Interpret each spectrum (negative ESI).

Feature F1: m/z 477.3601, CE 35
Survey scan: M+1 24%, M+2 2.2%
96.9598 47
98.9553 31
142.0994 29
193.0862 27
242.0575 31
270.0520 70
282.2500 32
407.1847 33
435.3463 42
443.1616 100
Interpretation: Not annotated. Elutes at 2.4 min.

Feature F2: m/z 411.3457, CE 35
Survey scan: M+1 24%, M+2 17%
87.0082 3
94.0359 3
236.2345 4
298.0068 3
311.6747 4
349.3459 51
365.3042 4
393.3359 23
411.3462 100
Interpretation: Ion formula probably C25H47O4-. Confidence 0.65. Elutes at 2.5 min.
Peak assignments: 411.3462 = precursor | 393.3359 = C25H45O3- | 365.3042 = C23H41O3- | 349.3459 = C24H45O- | 87.0082 = C3H3O3-

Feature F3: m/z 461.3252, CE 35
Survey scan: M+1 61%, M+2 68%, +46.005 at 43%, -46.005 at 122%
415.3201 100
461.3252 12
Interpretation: Composition C28H45O5-; not identified further. Confidence 1.00. Elutes at 2.5 min.
Peak assignments: 461.3252 = precursor | 415.3201 = C27H43O3-

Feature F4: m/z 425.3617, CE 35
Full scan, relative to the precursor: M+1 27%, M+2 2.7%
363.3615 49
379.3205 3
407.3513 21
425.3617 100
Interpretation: Likely formula C26H50O4 ([M-H]-, ion C26H49O4-). Confidence 0.74. Elutes at 2.6 min.
Candidates for C26H50O4 [M-H]-, with the chance of each: Hexacosanedioate, O=C(O)CCCCCCCCCCCCCCCCCCCCCCCCC(=O)O, p=0.07 | other, p=0.93
Peak assignments: 425.3617 = precursor | 407.3513 = C26H47O3- | 379.3205 = C24H43O3- | 363.3615 = C25H47O-

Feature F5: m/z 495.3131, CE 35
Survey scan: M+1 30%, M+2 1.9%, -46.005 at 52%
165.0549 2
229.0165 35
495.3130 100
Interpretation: Composition C28H47O5S-; not identified further. Confidence 0.92. Elutes at 2.7 min.
Peak assignments: 495.3130 = precursor | 229.0165 = C9H9O5S- | 165.0549 = C9H9O3-

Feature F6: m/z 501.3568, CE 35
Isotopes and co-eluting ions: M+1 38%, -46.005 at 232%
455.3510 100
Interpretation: Composition C31H49O5-; not identified further. Confidence 1.00. Elutes at 2.7 min.
Peak assignments: 455.3510 = C30H47O3-

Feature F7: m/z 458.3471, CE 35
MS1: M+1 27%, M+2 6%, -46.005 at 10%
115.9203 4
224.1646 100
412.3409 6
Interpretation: Ion formula probably C25H48NO6-. Confidence 0.90. Elutes at 2.8 min.
Peak assignments: 412.3409 = C24H46NO4- | 224.1646 = C13H22NO2-

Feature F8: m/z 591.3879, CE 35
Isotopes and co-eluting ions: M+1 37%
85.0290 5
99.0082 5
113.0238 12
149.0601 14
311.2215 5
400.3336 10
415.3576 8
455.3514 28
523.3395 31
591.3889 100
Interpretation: Likely formula C34H56O8 ([M-H]-, ion C34H55O8-). Confidence 0.79. Elutes at 2.8 min.
Peak assignments: 591.3889 = precursor | 523.3395 = C33H47O5- | 455.3514 = C30H47O3- | 400.3336 = C27H44O2-• | 311.2215 = C18H31O4- | 149.0601 = C9H9O2- | 113.0238 = C5H5O3- | 99.0082 = C4H3O3- | 85.0290 = C4H5O2-

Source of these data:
Organism or sample type: Homo sapiens
Acquired on: Obitrap ID-X Tribrid
Study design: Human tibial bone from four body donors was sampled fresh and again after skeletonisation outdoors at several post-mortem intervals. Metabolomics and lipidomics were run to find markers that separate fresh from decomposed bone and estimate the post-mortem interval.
Material: tibial bone
Time: 872 days post-mortem
Method: HILIC, negative ESI, metabolomics
Decomposition stage: Skeletonised
Clinical group: deceased body donor
Data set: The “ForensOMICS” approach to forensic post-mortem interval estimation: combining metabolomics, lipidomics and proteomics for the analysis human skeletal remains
